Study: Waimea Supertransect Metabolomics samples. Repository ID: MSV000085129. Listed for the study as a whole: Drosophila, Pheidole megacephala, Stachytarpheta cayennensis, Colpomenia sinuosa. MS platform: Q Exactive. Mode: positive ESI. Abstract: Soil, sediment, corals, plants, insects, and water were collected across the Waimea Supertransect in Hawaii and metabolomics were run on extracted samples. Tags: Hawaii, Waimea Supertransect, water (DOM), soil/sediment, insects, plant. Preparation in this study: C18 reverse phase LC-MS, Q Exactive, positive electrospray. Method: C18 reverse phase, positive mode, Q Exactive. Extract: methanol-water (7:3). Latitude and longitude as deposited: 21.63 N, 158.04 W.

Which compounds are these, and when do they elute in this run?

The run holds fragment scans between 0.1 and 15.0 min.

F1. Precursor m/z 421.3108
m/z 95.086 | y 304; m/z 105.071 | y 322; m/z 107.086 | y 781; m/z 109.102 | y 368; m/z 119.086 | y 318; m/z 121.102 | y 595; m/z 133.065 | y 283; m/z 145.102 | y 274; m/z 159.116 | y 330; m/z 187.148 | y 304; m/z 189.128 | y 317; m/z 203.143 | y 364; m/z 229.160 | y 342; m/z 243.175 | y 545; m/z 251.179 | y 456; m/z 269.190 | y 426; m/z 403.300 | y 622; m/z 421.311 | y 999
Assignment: Tentative composition C29H41O2+. Confidence 0.80. It comes off at 240 s.
Peaks: m/z 95.086 C7H11+; m/z 105.071 C8H9+; m/z 107.086 C8H11+; m/z 109.102 C8H13+; m/z 119.086 C9H11+; m/z 121.102 C9H13+; m/z 133.065 C9H9O+; m/z 145.102 C11H13+; m/z 187.148 C14H19+; m/z 189.128 C13H17O+; m/z 203.143 C14H19O+; m/z 229.160 C16H21O+; m/z 243.175 C17H23O+; m/z 269.190 C19H25O+; m/z 403.300 C29H39O+ (loss of H2O); m/z 421.311 precursor

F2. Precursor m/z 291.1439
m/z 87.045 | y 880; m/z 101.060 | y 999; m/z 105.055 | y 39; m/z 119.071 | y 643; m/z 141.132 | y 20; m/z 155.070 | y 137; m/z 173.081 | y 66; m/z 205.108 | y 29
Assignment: C13H23O7+; most likely C13H22O7 as [M+H]+. No structure assigned. Confidence 0.99. It comes off at 243 s.
Peaks: m/z 87.045 C4H7O2+; m/z 101.060 C5H9O2+; m/z 119.071 C5H11O3+; m/z 155.070 C8H11O3+; m/z 173.081 C8H13O4+
Candidates for C13H22O7 [M+H]+, with the chance of each: COC(=O)CC(C)OC(=O)CC(C)OC(=O)CC(C)O: 34%; other: 66%

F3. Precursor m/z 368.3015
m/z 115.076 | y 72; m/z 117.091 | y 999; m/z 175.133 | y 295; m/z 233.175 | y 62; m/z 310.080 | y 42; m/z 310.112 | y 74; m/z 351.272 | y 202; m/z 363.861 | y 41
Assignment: C18H42NO6+; most likely C18H38O6 as [M+NH4]+. No structure assigned. Class: Organooxygen compounds. Confidence 0.97. It comes off at 293 s.
Peaks: m/z 115.076 C6H11O2+; m/z 117.091 C6H13O2+; m/z 175.133 C9H19O3+
Candidates for C18H38O6 [M+NH4]+, with the chance of each: CCCOCC(C)OCC(C)OCC(C)OCC(C)OCC(C)O: 16%; CC(O)COC(C)COC(C)COC(C)COC(C)COC(C)C (in silico): 13%; CCCOC(C)COC(C)COC(C)COC(C)COC(C)CO: 11%; CCCOCCCOCCCOCCCOCCCOCCCO: 10%; other: 50%

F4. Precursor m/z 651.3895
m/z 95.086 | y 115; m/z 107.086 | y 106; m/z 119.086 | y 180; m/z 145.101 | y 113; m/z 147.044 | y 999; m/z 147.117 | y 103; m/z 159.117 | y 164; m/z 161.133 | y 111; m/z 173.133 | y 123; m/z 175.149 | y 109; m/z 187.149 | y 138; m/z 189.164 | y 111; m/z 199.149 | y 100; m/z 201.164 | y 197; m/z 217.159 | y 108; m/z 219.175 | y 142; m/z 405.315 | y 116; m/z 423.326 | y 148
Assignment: C39H55O8+; most likely C39H54O8 as [M+H]+. No structure assigned. Confidence 0.98. It comes off at 295 s.
Peaks: m/z 95.086 C7H11+; m/z 107.086 C8H11+; m/z 119.086 C9H11+; m/z 145.101 C11H13+; m/z 147.044 C9H7O2+; m/z 147.117 C11H15+; m/z 159.117 C12H15+; m/z 161.133 C12H17+; m/z 173.133 C13H17+; m/z 175.149 C13H19+; m/z 187.149 C14H19+; m/z 189.164 C14H21+; m/z 199.149 C15H19+; m/z 201.164 C15H21+; m/z 217.159 C15H21O+; m/z 219.175 C15H23O+; m/z 423.326 C29H43O2+

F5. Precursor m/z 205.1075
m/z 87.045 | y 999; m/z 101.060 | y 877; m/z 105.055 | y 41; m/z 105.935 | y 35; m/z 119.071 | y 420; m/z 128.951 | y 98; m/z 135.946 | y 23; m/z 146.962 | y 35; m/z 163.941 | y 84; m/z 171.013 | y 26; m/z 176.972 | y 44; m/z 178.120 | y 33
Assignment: C9H17O5+; most likely C9H16O5 as [M+H]+. No structure assigned. Confidence 0.98. It comes off at 242 s.
Peaks: m/z 87.045 C4H7O2+; m/z 101.060 C5H9O2+; m/z 105.055 C4H9O3+; m/z 119.071 C5H11O3+ (loss of C4H6O2)

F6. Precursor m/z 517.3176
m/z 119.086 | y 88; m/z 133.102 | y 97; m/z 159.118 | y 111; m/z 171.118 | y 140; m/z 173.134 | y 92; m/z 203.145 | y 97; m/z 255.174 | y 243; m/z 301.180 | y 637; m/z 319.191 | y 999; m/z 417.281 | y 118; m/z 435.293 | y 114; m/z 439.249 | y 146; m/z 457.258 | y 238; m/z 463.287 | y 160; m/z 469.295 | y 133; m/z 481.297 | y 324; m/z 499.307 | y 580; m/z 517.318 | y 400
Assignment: Ion formula C30H45O7+; adduct and structure open. Confidence 0.94. It comes off at 232 s.
Peaks: m/z 119.086 C9H11+; m/z 133.102 C10H13+; m/z 159.118 C12H15+; m/z 171.118 C13H15+; m/z 173.134 C13H17+; m/z 203.145 C14H19O+; m/z 255.174 C18H23O+; m/z 301.180 C19H25O3+; m/z 319.191 C19H27O4+; m/z 417.281 C29H37O2+; m/z 435.293 C29H39O3+ (loss of CH6O4); m/z 439.249 C27H35O5+ (loss of C3H10O2); m/z 463.287 C30H39O4+ (loss of 3 H2O); m/z 469.295 C29H41O5+ (loss of CH4O2); m/z 481.297 C30H41O5+ (loss of 2 H2O); m/z 499.307 C30H43O6+ (loss of H2O); m/z 517.318 precursor
Candidates, with the chance of each: Ganoderenic acid c, CC(=CC(=O)CC(C)C(=O)O)C1CC(O)C2(C)C3=C(C(=O)CC12C)C1(C)CCC(O)C(C)(C)C1CC3O as [M+H]+: 7%; CC1(CO)CC(O)C2(C(=O)O)CCC34CC3(C=CC3C5(C)C(O)C(O)C(O)C(C)(CO)C5CCC34C)C2C1 as [M+H-H2O]+: 3%; other: 90%

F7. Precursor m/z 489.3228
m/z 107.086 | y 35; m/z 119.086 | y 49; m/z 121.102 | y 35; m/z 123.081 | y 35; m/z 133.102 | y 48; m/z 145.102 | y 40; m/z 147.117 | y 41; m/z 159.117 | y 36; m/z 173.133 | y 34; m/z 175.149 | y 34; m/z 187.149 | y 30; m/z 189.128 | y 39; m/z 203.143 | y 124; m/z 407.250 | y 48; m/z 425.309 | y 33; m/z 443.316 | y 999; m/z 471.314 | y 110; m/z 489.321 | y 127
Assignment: Ion formula C29H45O6+; adduct and structure open. Confidence 0.99. It comes off at 258 s.
Peaks: m/z 119.086 C9H11+; m/z 133.102 C10H13+; m/z 147.117 C11H15+; m/z 203.143 C14H19O+; m/z 443.316 C28H43O4+ (loss of CH2O2); m/z 471.314 C29H43O5+ (loss of H2O); m/z 489.321 precursor

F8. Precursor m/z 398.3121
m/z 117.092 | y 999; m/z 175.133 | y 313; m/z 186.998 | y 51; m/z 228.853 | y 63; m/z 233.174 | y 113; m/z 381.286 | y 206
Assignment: C19H44NO7+; most likely C19H40O7 as [M+NH4]+. No structure assigned. Class: Organooxygen compounds. Confidence 0.99. It comes off at 266 s.
Peaks: m/z 117.092 C6H13O2+; m/z 175.133 C9H19O3+; m/z 381.286 C19H41O7+ (loss of NH3)
Candidates for C19H40O7 [M+NH4]+, with the chance of each: COCC(C)OCC(C)OCC(C)OCC(C)OCC(C)OCC(C)O: 24%; COC(C)COC(C)COC(C)COC(C)COC(C)COC(C)CO: 19%; COCCCOCCCOCCCOCCCOCCCOCCCO: 3%; other: 54%

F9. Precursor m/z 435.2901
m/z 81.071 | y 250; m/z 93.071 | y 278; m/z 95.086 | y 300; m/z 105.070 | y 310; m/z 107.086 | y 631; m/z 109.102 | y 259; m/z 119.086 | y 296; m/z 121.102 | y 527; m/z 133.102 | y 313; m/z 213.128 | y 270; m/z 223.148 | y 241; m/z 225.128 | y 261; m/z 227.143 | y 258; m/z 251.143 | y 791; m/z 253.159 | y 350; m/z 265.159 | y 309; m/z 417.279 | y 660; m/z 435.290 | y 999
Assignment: Tentative composition C29H39O3+. Confidence 0.89. It comes off at 259 s.
Peaks: m/z 81.071 C6H9+; m/z 93.071 C7H9+; m/z 95.086 C7H11+; m/z 105.070 C8H9+; m/z 107.086 C8H11+; m/z 109.102 C8H13+; m/z 119.086 C9H11+; m/z 121.102 C9H13+; m/z 133.102 C10H13+; m/z 213.128 C15H17O+; m/z 225.128 C16H17O+; m/z 227.143 C16H19O+; m/z 251.143 C18H19O+; m/z 253.159 C18H21O+; m/z 417.279 C29H37O2+ (loss of H2O); m/z 435.290 precursor

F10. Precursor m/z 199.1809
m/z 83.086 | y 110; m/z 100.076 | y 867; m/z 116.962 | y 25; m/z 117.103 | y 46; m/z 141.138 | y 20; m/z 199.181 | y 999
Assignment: C11H23N2O+; most likely C11H22N2O as [M+H]+. No structure assigned. Confidence 0.95. It comes off at 273 s.
Peaks: m/z 83.086 C6H11+; m/z 100.076 C5H10NO+ (loss of C6H13N); m/z 117.103 C5H13N2O+ (loss of C6H10); m/z 199.181 precursor

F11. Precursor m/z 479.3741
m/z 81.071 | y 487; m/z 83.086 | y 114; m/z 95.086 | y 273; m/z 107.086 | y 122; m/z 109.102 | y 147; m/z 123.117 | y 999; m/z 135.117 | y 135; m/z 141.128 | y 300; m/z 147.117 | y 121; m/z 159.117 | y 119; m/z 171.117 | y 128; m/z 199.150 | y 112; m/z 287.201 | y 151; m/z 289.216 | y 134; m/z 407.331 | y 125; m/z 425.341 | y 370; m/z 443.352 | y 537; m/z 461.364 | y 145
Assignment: Ion formula C29H51O5+; adduct and structure open. Class: Steroids and steroid derivatives. Confidence 0.99. It comes off at 301 s.
Peaks: m/z 81.071 C6H9+; m/z 83.086 C6H11+; m/z 95.086 C7H11+; m/z 107.086 C8H11+; m/z 109.102 C8H13+; m/z 123.117 C9H15+; m/z 135.117 C10H15+; m/z 141.128 C9H17O+; m/z 147.117 C11H15+; m/z 159.117 C12H15+; m/z 171.117 C13H15+; m/z 407.331 C29H43O+ (loss of H8O4); m/z 443.352 C29H47O3+ (loss of 2 H2O); m/z 461.364 C29H49O4+ (loss of H2O)

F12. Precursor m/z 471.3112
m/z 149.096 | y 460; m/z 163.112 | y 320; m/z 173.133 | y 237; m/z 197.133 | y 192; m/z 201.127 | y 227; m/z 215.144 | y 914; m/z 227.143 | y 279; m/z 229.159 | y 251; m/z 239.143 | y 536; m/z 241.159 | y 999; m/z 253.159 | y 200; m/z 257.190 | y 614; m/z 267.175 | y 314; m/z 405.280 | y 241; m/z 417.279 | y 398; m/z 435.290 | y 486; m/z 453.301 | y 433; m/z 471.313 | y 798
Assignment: Ion formula C29H43O5+; adduct and structure open. Class: Steroids and steroid derivatives. Confidence 0.99. It comes off at 239 s.
Peaks: m/z 149.096 C10H13O+; m/z 163.112 C11H15O+; m/z 173.133 C13H17+; m/z 197.133 C15H17+; m/z 201.127 C14H17O+; m/z 215.144 C15H19O+; m/z 229.159 C16H21O+; m/z 239.143 C17H19O+; m/z 241.159 C17H21O+; m/z 253.159 C18H21O+; m/z 257.190 C18H25O+; m/z 267.175 C19H23O+; m/z 405.280 C28H37O2+ (loss of CH6O3); m/z 417.279 C29H37O2+ (loss of 3 H2O); m/z 435.290 C29H39O3+ (loss of 2 H2O); m/z 453.301 C29H41O4+ (loss of H2O); m/z 471.313 precursor

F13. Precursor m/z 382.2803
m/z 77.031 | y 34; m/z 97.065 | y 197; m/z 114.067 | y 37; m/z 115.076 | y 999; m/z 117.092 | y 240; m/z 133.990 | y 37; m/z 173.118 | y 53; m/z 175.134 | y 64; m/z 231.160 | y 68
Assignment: C18H40NO7+; most likely C18H36O7 as [M+NH4]+. No structure assigned. Class: Organooxygen compounds. Confidence 0.99. It comes off at 244 s.
Peaks: m/z 97.065 C6H9O+; m/z 115.076 C6H11O2+; m/z 117.092 C6H13O2+; m/z 173.118 C9H17O3+; m/z 175.134 C9H19O3+
Candidates for C18H36O7 [M+NH4]+, with the chance of each: CC(O)COC(C)COC(C)COC(C)COC(C)COCC1CO1 (in silico): 7%; CC(O)COC(C)COCC(C)OCC(C)OCC1COC(C)(C)O1: 4%; CC(=O)COCC(C)OCC(C)OCC(C)OCC(C)OCC(C)O (in silico): 3%; other: 86%

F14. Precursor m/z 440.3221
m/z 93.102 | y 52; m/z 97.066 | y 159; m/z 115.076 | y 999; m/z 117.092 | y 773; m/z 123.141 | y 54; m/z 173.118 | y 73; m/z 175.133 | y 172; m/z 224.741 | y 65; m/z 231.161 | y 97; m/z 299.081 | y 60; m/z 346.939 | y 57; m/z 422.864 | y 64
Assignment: C21H46NO8+; most likely C21H42O8 as [M+NH4]+. No structure assigned. Class: Organooxygen compounds. Confidence 0.96. It comes off at 261 s.
Peaks: m/z 97.066 C6H9O+; m/z 115.076 C6H11O2+; m/z 117.092 C6H13O2+; m/z 173.118 C9H17O3+; m/z 175.133 C9H19O3+; m/z 231.161 C12H23O4+
Candidates for C21H42O8 [M+NH4]+, with the chance of each: CC(O)COC(C)COC(C)COC(C)COC(C)COC(C)COCC1CO1 (in silico): 13%; other: 87%

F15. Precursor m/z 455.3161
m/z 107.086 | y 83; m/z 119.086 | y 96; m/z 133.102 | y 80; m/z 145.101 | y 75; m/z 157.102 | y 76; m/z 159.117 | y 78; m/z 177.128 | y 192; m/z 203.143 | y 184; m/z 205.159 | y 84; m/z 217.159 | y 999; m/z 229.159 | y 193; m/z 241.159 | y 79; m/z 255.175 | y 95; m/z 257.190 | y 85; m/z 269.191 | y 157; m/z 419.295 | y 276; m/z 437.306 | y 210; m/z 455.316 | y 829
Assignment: Ion formula C29H43O4+; adduct and structure open. Confidence 1.00. It comes off at 280 s.
Peaks: m/z 107.086 C8H11+; m/z 119.086 C9H11+; m/z 133.102 C10H13+; m/z 145.101 C11H13+; m/z 157.102 C12H13+; m/z 159.117 C12H15+; m/z 177.128 C12H17O+; m/z 203.143 C14H19O+; m/z 205.159 C14H21O+; m/z 217.159 C15H21O+; m/z 229.159 C16H21O+; m/z 241.159 C17H21O+; m/z 255.175 C18H23O+; m/z 257.190 C18H25O+; m/z 269.191 C19H25O+; m/z 419.295 C29H39O2+ (loss of 2 H2O); m/z 437.306 C29H41O3+ (loss of H2O); m/z 455.316 precursor

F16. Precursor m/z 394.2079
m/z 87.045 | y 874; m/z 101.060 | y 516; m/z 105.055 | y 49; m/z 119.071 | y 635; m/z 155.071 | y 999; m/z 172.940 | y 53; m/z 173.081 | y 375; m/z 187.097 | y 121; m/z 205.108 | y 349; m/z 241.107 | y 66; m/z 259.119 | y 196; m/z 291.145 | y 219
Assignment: C17H32NO9+; most likely C17H28O9 as [M+NH4]+. No structure assigned. Class: Carboxylic acids and derivatives. Confidence 0.99. It comes off at 268 s.
Peaks: m/z 87.045 C4H7O2+; m/z 101.060 C5H9O2+; m/z 105.055 C4H9O3+; m/z 119.071 C5H11O3+; m/z 155.071 C8H11O3+; m/z 173.081 C8H13O4+; m/z 187.097 C9H15O4+; m/z 205.108 C9H17O5+; m/z 259.119 C12H19O6+; m/z 291.145 C13H23O7+

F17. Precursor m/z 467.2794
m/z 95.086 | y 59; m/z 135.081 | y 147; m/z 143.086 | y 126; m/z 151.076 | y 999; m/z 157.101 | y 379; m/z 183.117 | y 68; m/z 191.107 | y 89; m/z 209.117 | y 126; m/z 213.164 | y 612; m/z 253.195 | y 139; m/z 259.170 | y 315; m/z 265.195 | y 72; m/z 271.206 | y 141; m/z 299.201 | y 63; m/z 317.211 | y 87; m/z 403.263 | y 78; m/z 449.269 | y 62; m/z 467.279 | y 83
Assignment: Ion formula C29H39O5+; adduct and structure open. Confidence 0.90. It comes off at 300 s.
Peaks: m/z 95.086 C7H11+; m/z 135.081 C9H11O+; m/z 143.086 C11H11+; m/z 151.076 C9H11O2+; m/z 157.101 C12H13+; m/z 183.117 C14H15+; m/z 191.107 C12H15O2+; m/z 213.164 C16H21+; m/z 253.195 C19H25+; m/z 259.170 C17H23O2+; m/z 271.206 C19H27O+; m/z 299.201 C20H27O2+; m/z 449.269 C29H37O4+ (loss of H2O); m/z 467.279 precursor

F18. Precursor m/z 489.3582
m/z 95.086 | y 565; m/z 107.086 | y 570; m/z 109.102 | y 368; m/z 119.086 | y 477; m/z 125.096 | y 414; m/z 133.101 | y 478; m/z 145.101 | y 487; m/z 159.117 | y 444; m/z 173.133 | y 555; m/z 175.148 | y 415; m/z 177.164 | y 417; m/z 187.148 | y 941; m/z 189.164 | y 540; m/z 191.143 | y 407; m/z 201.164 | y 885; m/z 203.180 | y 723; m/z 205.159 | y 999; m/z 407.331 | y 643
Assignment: Ion formula C30H49O5+; adduct and structure open. Class: Prenol lipids. Confidence 1.00. It comes off at 306 s.
Peaks: m/z 95.086 C7H11+; m/z 107.086 C8H11+; m/z 109.102 C8H13+; m/z 119.086 C9H11+; m/z 125.096 C8H13O+; m/z 133.101 C10H13+; m/z 145.101 C11H13+; m/z 159.117 C12H15+; m/z 173.133 C13H17+; m/z 175.148 C13H19+; m/z 177.164 C13H21+; m/z 187.148 C14H19+; m/z 189.164 C14H21+; m/z 191.143 C13H19O+; m/z 201.164 C15H21+; m/z 203.180 C15H23+; m/z 205.159 C14H21O+; m/z 407.331 C29H43O+ (loss of CH6O4)

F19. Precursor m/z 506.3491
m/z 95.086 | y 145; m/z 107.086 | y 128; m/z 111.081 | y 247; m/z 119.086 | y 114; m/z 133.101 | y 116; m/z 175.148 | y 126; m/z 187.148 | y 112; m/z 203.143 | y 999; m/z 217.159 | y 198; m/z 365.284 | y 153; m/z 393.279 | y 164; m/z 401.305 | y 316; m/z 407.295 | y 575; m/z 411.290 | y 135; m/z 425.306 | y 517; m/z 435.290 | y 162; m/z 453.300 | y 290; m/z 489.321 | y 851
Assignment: C29H48NO6+; most likely C29H44O6 as [M+NH4]+. No structure assigned. Confidence 0.96. It comes off at 287 s.
Peaks: m/z 95.086 C7H11+; m/z 107.086 C8H11+; m/z 111.081 C7H11O+; m/z 119.086 C9H11+; m/z 133.101 C10H13+; m/z 175.148 C13H19+; m/z 187.148 C14H19+; m/z 203.143 C14H19O+; m/z 217.159 C15H21O+; m/z 365.284 C26H37O+; m/z 393.279 C27H37O2+; m/z 401.305 C26H41O3+; m/z 407.295 C28H39O2+ (loss of CH9NO4); m/z 411.290 C27H39O3+ (loss of C2H9NO3); m/z 425.306 C28H41O3+ (loss of CH7NO3); m/z 435.290 C29H39O3+ (loss of H9NO3); m/z 453.300 C29H41O4+ (loss of 2 H2O + NH3); m/z 489.321 C29H45O6+ (loss of NH3)
Candidates for C29H44O6 [M+NH4]+, with the chance of each: CC1(C)CCC2(C(=O)O)CCC3=C(CCC4C3(C)CCC3C4(C)CC(O)C(O)C3(C)C(=O)O)C2C1: 18%; CC(=O)C1CCC2(C(=O)O)CCC3(C)C(CC(O)C4C5(C)CCC(O)C(C)(C=O)C5CCC43C)C12: 9%; CC1C(O)C(=O)CC2(C)C1CCC1(C)C2CC=C2C3C(C)(O)C(C)CC(O)C3(C(=O)O)CCC21C: 7%; CC1CCC2(C(=O)O)CCC3(C)C(=CCC4C(C)(C=O)C(C(C)(C)C(=O)O)CCC43C)C2C1(C)O: 6%; CC1CCC2(C(=O)O)CCC3(C)C(=CCC4C5CCC(O)C(C)(C(=O)O)C5CCC43C)C2C1(C)O: 6%; other: 54%
